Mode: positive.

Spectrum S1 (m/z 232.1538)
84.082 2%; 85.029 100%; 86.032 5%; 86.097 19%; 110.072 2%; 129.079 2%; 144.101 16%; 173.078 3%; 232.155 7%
The ion is C11H22NO4+. Likely class: Fatty Acyls. Confidence 1.00. Retention 0.8 min.
Fragment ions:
85.029 C4H5O2+
86.097 C5H12N+
144.101 C7H14NO2+ loss of C4H8O2
232.155 C11H22NO4+ precursor

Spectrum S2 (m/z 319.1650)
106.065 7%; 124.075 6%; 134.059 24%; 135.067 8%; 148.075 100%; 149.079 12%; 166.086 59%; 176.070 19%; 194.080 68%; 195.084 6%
Ion C17H23N2O4+, likely [M+H]+ of C17H22N2O4; structure open. Confidence 0.88. Retention 3.9 min.
Fragment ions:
106.065 C7H8N+
124.075 C7H10NO+
134.059 C8H8NO+
148.075 C9H10NO+
166.086 C9H12NO2+
176.070 C10H10NO2+
194.080 C10H12NO3+

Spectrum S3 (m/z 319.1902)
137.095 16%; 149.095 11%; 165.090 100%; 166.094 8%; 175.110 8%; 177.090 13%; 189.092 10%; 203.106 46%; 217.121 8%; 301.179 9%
Ion C19H27O4+, likely [M+H]+ of C19H26O4; structure open. Confidence 0.81. Retention 5.2 min.
Candidates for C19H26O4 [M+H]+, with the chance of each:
0.12 Cc1c(C)c2c(c(C)c1O)C=CC(C)(CCCC(C)C(=O)O)O2 (in silico)
0.88 none of these
Fragment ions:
137.095 C9H13O+
149.095 C10H13O+
165.090 C10H13O2+
177.090 C11H13O2+
203.106 C13H15O2+
217.121 C14H17O2+
301.179 C19H25O3+ loss of H2O

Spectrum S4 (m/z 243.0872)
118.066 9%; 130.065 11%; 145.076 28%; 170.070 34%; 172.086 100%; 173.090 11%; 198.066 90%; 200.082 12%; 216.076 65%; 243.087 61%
Neutral formula C12H10N4O2 ([M+H]+); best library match lumichrome, SMILES Cc1cc2nc3[nH]c(=O)[nH]c(=O)c3nc2cc1C. Regioisomers cannot be ruled out by MS2. (Organoheterocyclic compounds > Pteridines and derivatives). Retention 3.5 min.
Fragment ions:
130.065 C9H8N+
145.076 C9H9N2+ loss of C3H2N2O2
170.070 C10H8N3+ loss of C2H3NO2
172.086 C10H10N3+ loss of C2HNO2
198.066 C11H8N3O+ loss of CH3NO
216.076 C11H10N3O2+ loss of HCN
243.087 C12H11N4O2+ precursor

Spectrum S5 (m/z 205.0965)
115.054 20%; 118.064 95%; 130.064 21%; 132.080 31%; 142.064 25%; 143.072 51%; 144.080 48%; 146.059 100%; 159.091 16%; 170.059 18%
C11H12N2O2, seen as [M+H]+. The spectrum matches Tryptophan, NC(Cc1c[nH]c2ccccc12)C(=O)O (MSI level 2). Compound class: Organoheterocyclic compounds > Indoles and derivatives. Retention 1.0 min.
Fragment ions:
115.054 C9H7+ loss of C2H6N2O2
118.064 C8H8N+ from *c1c[nH]c2ccccc12
130.064 C9H8N+ indolylmethyl (quinolinium)
132.080 C9H10N+ from *Cc1c[nH]c2ccccc12
142.064 C10H8N+ loss of CH5NO2
143.072 C10H9N+•
144.080 C10H10N+ loss of CH3NO2
146.059 C9H8NO+ loss of C2H5NO
159.091 C10H11N2+ tryptophan immonium
170.059 C11H8NO+ loss of H2O + NH3

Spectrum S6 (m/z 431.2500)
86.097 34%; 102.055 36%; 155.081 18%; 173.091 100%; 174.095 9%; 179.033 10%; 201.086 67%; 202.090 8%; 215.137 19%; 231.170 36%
Ion C19H35N4O7+, likely [M+H]+ of C19H34N4O7; structure open. Confidence 0.97. Retention 2.8 min.
Fragment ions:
86.097 C5H12N+
102.055 C4H8NO2+
155.081 C7H11N2O2+
173.091 C7H13N2O3+
179.033 C9H7O4+
201.086 C8H13N2O4+
231.170 C11H23N2O3+

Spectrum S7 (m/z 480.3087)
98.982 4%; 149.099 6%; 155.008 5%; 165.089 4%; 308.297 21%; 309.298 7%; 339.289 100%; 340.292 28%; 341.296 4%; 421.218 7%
lysophosphatidylethanolamine; LPE 18:1; C23H46NO7P; [M+H]+. Retention 6.6 min.
Fragment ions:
339.289 C21H39O3+

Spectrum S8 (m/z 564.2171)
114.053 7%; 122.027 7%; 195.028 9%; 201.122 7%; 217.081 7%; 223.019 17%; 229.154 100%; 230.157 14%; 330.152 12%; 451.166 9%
Not annotated. Retention 2.8 min.

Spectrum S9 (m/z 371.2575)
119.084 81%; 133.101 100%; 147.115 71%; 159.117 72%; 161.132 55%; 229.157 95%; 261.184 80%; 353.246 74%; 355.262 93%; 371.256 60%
The ion is C24H35O3+. Likely class: Steroids and steroid derivatives. Confidence 1.00. Retention 4.9 min.
Fragment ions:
119.084 C9H11+
133.101 C10H13+
147.115 C11H15+
159.117 C12H15+
161.132 C12H17+
229.157 C16H21O+
261.184 C17H25O2+
353.246 C24H33O2+ loss of H2O
371.256 C24H35O3+ precursor

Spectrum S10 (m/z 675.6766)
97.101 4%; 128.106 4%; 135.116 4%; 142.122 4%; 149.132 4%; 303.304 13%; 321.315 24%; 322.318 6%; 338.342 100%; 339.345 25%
The ion is C44H87N2O2+. Likely class: Fatty Acyls. Confidence 1.00. Retention 9.2 min.
Fragment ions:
135.116 C10H15+
303.304 C22H39+
321.315 C22H41O+
338.342 C22H44NO+

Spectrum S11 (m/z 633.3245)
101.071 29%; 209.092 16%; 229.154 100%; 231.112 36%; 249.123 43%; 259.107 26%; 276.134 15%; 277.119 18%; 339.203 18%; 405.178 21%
Ion C30H45N6O9+, likely [M+H]+ of C30H44N6O9; structure open. Confidence 0.98. Retention 3.3 min.
Fragment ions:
101.071 C4H9N2O+
209.092 C10H13N2O3+
229.154 C11H21N2O3+
231.112 C13H15N2O2+
249.123 C13H17N2O3+
259.107 C14H15N2O3+
276.134 C14H18N3O3+
277.119 C15H13N6+
405.178 C21H27NO7+•

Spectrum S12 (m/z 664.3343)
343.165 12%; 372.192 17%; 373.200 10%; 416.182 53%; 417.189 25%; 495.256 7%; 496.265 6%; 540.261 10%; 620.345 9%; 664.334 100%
Unknown. Retention 4.3 min.

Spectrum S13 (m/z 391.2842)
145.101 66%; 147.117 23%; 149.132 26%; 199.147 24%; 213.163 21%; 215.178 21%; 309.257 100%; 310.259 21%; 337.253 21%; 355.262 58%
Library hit: 12-Ketolithocholic acid; C24H38O4; [M+H]+; CC(CCC(=O)O)C1CCC2C3CCC4CC(O)CCC4(C)C3CC(=O)C12C. (Steroids and steroid derivatives). Retention 5.7 min.
Fragment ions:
145.101 C11H13+
147.117 C11H15+
149.132 C11H17+
199.147 C15H19+
213.163 C16H21+
215.178 C16H23+
309.257 C23H33+ loss of CH6O4
355.262 C24H35O2+ loss of 2 H2O

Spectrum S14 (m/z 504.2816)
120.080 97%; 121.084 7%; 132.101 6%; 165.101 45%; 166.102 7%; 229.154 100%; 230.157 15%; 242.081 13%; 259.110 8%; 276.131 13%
Ion C25H38N5O6+, likely [M+H]+ of C25H37N5O6; structure open. Confidence 0.97. Retention 3.3 min.
Fragment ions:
120.080 C8H10N+
132.101 C6H14NO2+
165.101 C9H13N2O+
229.154 C11H21N2O3+
242.081 C14H12NO3+
259.110 C19H15O+

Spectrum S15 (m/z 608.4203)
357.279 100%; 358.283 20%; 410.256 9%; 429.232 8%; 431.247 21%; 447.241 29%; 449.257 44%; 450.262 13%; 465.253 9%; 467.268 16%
No annotation. Retention 6.0 min.

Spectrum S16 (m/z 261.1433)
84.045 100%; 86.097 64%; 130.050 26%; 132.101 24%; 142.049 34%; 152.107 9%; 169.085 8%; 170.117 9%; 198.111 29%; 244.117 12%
gamma-Glutamylleucine, CC(C)CC(NC(=O)CCC(N)C(=O)O)C(=O)O or a close isomer (C11H20N2O5, [M+H]+). Likely class: Carboxylic acids and derivatives. Confidence 0.91. Retention 1.2 min.
Candidates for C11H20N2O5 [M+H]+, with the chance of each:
0.48 gamma-Glutamylleucine, CC(C)CC(NC(=O)CCC(N)C(=O)O)C(=O)O
0.05 gamma-Glu-Ile, CCC(C)C(NC(=O)CCC(N)C(=O)O)C(=O)O
0.04 CC(C)CC(NC(CCC(N)=O)C(=O)O)C(=O)O
0.03 Glu-Leu, CC(C)CC(NC(=O)C(N)CCC(=O)O)C(=O)O
0.40 none of these
Fragment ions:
84.045 C4H6NO+
86.097 C5H12N+
130.050 C5H8NO3+
132.101 C6H14NO2+
142.049 C6H8NO3+
152.107 C9H14NO+
169.085 C9H13O3+ loss of C2H8N2O2
170.117 C9H16NO2+ loss of C2H5NO3
198.111 C10H16NO3+ loss of CH5NO2
244.117 C11H18NO5+ loss of NH3

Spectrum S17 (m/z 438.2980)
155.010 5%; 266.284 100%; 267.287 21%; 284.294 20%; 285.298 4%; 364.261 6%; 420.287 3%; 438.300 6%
C21H44NO6P, seen as [M+H]+: LPE O-16:1. (ether lysophosphatidylethanolamine). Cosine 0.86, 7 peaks. Retention 6.6 min.
Fragment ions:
155.010 C3H8O5P+
266.284 C18H36N+
284.294 C18H38NO+
364.261 C18H39NO4P+ loss of C3H6O2
420.287 C21H43NO5P+ loss of H2O
438.300 C21H45NO6P+ precursor

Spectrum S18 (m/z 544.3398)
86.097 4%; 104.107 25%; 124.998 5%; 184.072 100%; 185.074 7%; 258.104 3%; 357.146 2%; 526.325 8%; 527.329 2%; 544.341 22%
lysophosphatidylcholine; LPC 20:4; C28H50NO7P; [M+H]+. Retention 6.3 min.
Fragment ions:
104.107 C5H14NO+
184.072 C5H15NO4P+
526.325 C28H49NO6P+ loss of H2O
544.341 C28H51NO7P+ precursor

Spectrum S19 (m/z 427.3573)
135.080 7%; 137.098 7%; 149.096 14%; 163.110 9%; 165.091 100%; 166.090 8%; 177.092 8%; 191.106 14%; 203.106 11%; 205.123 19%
The ion is C29H47O2+. Likely class: Prenol lipids. Confidence 0.94. Retention 8.3 min.
Candidates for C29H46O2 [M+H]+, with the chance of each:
0.48 CC(C)=CCCC(C)=CCCC(C)CCCC1(C)CCc2c(C)c(O)c(C)c(C)c2O1
0.52 none of these
Fragment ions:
135.080 C9H11O+
149.096 C10H13O+
163.110 C11H15O+
165.091 C10H13O2+
191.106 C12H15O2+
203.106 C13H15O2+

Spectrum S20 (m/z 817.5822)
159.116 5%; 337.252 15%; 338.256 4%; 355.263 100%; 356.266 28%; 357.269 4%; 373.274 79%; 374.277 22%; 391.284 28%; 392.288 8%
The ion is C48H81O10+. Likely class: Steroids and steroid derivatives. Confidence 1.00. Retention 5.0 min.
Candidates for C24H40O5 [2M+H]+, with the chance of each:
0.30 cholic acid, CC(CCC(=O)O)C1CCC2C3C(O)CC4CC(O)CCC4(C)C3CC(O)C12C
0.70 none of these
Fragment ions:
159.116 C12H15+
337.252 C24H33O+
355.263 C24H35O2+
373.274 C24H37O3+
391.284 C24H39O4+

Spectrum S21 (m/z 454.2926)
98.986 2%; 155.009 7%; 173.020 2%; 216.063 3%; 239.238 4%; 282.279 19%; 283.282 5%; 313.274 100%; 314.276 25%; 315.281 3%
Lipid: LPE 16:0 (C21H44NO7P, [M+H]+). Retention 6.4 min.
Fragment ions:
155.009 C3H8O5P+
282.279 C18H36NO+
313.274 C19H37O3+

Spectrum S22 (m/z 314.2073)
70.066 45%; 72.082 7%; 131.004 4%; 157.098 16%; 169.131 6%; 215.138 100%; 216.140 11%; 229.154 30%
The ion is C15H28N3O4+. This ion alone may not settle the call. Confidence 0.91. Retention 1.5 min.
Fragment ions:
70.066 C4H8N+
215.138 C10H19N2O3+ loss of C5H9NO
229.154 C11H21N2O3+ loss of C4H7NO

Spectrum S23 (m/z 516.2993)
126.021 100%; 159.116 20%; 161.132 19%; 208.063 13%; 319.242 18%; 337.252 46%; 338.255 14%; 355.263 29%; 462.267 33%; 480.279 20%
Ion C26H46NO7S+, likely [M+H]+ of C26H45NO7S; structure open. Likely class: Steroids and steroid derivatives. Confidence 0.99. Retention 4.0 min.
Candidates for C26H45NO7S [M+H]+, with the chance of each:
0.30 taurohyocholic acid, CC(CCC(=O)NCCS(=O)(=O)O)C1CCC2C3C(O)C(O)C4CC(O)CCC4(C)C3CCC12C
0.05 CC(CCC(=O)NCCS(=O)(=O)O)C1CCC2C3(O)CCC4CC(O)CCC4(C)C3CC(O)C12C
0.03 CC(CCC(=O)NCCS(=O)(=O)O)C1CCC2C3CC(O)C4CC(O)CCC4(C)C3CC(O)C12C
0.62 none of these
Fragment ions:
126.021 C2H8NO3S+
159.116 C12H15+
161.132 C12H17+
208.063 C7H14NO4S+
319.242 C24H31+
337.252 C24H33O+
355.263 C24H35O2+
462.267 C26H40NO4S+ loss of 3 H2O

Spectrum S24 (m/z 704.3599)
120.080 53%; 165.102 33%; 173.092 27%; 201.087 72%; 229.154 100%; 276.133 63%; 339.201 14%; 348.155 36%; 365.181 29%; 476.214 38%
Ion C33H50N7O10+, likely [M+H]+ of C33H49N7O10; structure open. Likely class: Polypeptides. Confidence 0.97. Retention 3.4 min.
Fragment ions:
120.080 C8H10N+
165.102 C9H13N2O+
173.092 C7H13N2O3+
229.154 C11H21N2O3+
276.133 C14H18N3O3+
365.181 C17H25N4O5+

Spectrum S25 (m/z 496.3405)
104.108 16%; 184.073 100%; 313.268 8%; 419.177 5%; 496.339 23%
The ion is C24H51NO7P+. Likely class: Glycerophospholipids. Confidence 0.99. Retention 6.5 min.
Fragment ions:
104.108 C5H14NO+
184.073 C5H15NO4P+
496.339 C24H51NO7P+ precursor

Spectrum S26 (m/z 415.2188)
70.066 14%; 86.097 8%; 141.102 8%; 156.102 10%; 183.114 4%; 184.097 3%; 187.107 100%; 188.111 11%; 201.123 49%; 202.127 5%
Ion C18H31N4O7+, likely [M+H]+ of C18H30N4O7; structure open. Likely class: Polypeptides. Confidence 0.99. Retention 2.0 min.
Candidates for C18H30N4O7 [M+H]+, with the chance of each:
0.08 CCC(C)C(NC(=O)C(N)CC(=O)O)C(=O)N1CCCC1C(=O)NC(C)C(=O)O (in silico)
0.04 CC(C)CC(NC(=O)C(N)CC(=O)O)C(=O)N1CCCC1C(=O)NC(C)C(=O)O (in silico)
0.88 none of these
Fragment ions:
70.066 C4H8N+
86.097 C5H12N+
141.102 C7H13N2O+
156.102 C8H14NO2+
187.107 C8H15N2O3+
201.123 C9H17N2O3+

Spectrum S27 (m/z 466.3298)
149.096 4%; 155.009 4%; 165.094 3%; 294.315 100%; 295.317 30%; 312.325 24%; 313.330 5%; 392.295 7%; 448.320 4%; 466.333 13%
Ion C23H49NO6P+, likely [M+H]+ of C23H48NO6P; structure open. Likely class: Glycerophospholipids. Confidence 0.98. Retention 7.2 min.
Candidates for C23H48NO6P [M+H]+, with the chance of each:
0.09 CCCCCCCCC=CCCCCCCCCNCCOP(=O)(O)OCC(O)CO (in silico)
0.91 none of these
Fragment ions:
294.315 C20H40N+
312.325 C20H42NO+

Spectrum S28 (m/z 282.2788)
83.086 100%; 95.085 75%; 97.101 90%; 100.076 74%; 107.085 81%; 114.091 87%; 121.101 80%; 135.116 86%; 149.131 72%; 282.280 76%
Lipid FA 18:1 amide (C18H35NO, [M+H]+), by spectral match. Belongs to fatty acid amide. Retention 8.0 min.
Fragment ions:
83.086 C6H11+
95.085 C7H11+
97.101 C7H13+
100.076 C5H10NO+
107.085 C8H11+
114.091 C6H12NO+
121.101 C9H13+
135.116 C10H15+
149.131 C11H17+
282.280 C18H36NO+ precursor

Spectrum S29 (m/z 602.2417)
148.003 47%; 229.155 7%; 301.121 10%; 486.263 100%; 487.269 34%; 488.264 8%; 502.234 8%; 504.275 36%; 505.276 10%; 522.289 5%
Level 2: C26H45NO9S2 | [M+Na]+ | CC(CCC(=O)NCCS(=O)(=O)O)C1CCC2C3CCC4CC(OS(=O)(=O)O)CCC4(C)C3CC(O)C12C The spectrum does not separate it from CC(CCC(=O)NCCS(=O)(=O)O)C1CCC2C3C(O)CC4CC(OS(=O)(=O)O)CCC4(C)C3CCC12C. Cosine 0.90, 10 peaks. Retention 4.3 min.
Fragment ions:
486.263 C22H41NNaO9+
504.275 C26H43NNaO5S+ loss of H2O4S

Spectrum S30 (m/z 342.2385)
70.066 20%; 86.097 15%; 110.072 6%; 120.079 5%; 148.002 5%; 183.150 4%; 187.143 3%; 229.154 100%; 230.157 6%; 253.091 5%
diprotin A, C17H31N3O4, [M+H]+, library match (level 2). SMILES CCC(C)C(N)C(=O)N1CCCC1C(=O)NC(C(=O)O)C(C)CC A positional isomer or stereoisomer could give the same spectrum. (Carboxylic acids and derivatives). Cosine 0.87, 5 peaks. Retention 3.1 min.
Fragment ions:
70.066 C4H8N+
86.097 C5H12N+
229.154 C11H21N2O3+

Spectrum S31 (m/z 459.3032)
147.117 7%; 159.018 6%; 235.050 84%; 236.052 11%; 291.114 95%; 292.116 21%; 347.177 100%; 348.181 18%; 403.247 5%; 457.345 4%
Ion C28H44O3P+, likely [M+H]+ of C28H43O3P; structure open. Likely class: Benzene and substituted derivatives. Confidence 0.91. Retention 9.4 min.
Candidates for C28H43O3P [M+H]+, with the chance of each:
0.49 bis(2,4-ditert-butylphenyl) hydrogen phosphite, CC(C)(C)c1ccc(OP(O)Oc2ccc(C(C)(C)C)cc2C(C)(C)C)c(C(C)(C)C)c1
0.03 bis(3,5-ditert-butylphenyl) hydrogen phosphite, CC(C)(C)c1cc(OP(O)Oc2cc(C(C)(C)C)cc(C(C)(C)C)c2)cc(C(C)(C)C)c1
0.03 bis(3,4-ditert-butylphenyl) hydrogen phosphite, CC(C)(C)c1ccc(OP(O)Oc2ccc(C(C)(C)C)c(C(C)(C)C)c2)cc1C(C)(C)C
0.45 none of these
Fragment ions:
147.117 C11H15+
235.050 C12H12O3P+
291.114 C16H20O3P+
347.177 C20H28O3P+

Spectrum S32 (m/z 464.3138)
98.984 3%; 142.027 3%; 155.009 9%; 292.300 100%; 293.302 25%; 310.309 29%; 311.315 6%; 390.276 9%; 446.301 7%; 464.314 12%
Ion C23H47NO6P+, likely [M+H]+ of C23H46NO6P; structure open. Likely class: Glycerophospholipids. Confidence 0.99. Retention 6.8 min.
Candidates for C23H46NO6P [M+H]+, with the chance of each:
0.14 CCCCCC=CCC=CCCCCCCCCNCCOP(=O)(O)OCC(O)CO (in silico)
0.86 none of these
Fragment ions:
292.300 C20H38N+
310.309 C20H40NO+
390.276 C20H41NO4P+ loss of C3H6O2
446.301 C23H45NO5P+ loss of H2O
464.314 C23H47NO6P+ precursor

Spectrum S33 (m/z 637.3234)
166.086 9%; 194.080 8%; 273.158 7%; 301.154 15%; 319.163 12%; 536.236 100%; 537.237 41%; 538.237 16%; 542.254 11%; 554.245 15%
Unknown. Retention 3.9 min.

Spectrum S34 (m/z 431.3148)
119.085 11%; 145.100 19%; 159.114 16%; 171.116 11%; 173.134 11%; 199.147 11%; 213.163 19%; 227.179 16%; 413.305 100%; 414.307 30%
C27H46O6, [M+H-2H2O]+, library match (level 2). SMILES CC(CCCC(CO)C(=O)O)C1CCC2C3C(O)CC4CC(O)CCC4(C)C3CC(O)C12C. Retention 4.7 min.
Fragment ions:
119.085 C9H11+
145.100 C11H13+
171.116 C13H15+
199.147 C15H19+
213.163 C16H21+
227.179 C17H23+
413.305 C27H41O3+ loss of H2O

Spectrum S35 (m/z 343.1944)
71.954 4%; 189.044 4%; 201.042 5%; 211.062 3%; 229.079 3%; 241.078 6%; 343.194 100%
No annotation. Retention 8.0 min.

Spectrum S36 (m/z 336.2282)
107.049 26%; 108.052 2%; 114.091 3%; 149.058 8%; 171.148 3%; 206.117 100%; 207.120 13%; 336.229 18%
Ion C18H30N3O3+, likely [M+H]+ of C18H29N3O3; structure open. Likely class: Phenols. Confidence 0.99. Retention 1.6 min.
Candidates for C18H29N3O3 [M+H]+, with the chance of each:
0.22 CC(=O)NCCCCNCCCNC(=O)CCc1ccc(O)cc1 (in silico)
0.78 none of these
Fragment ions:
107.049 C7H7O+
149.058 C9H9O2+
206.117 C12H16NO2+
336.229 C18H30N3O3+ precursor

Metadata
Species: Mus musculus
Instrument: impact
Method: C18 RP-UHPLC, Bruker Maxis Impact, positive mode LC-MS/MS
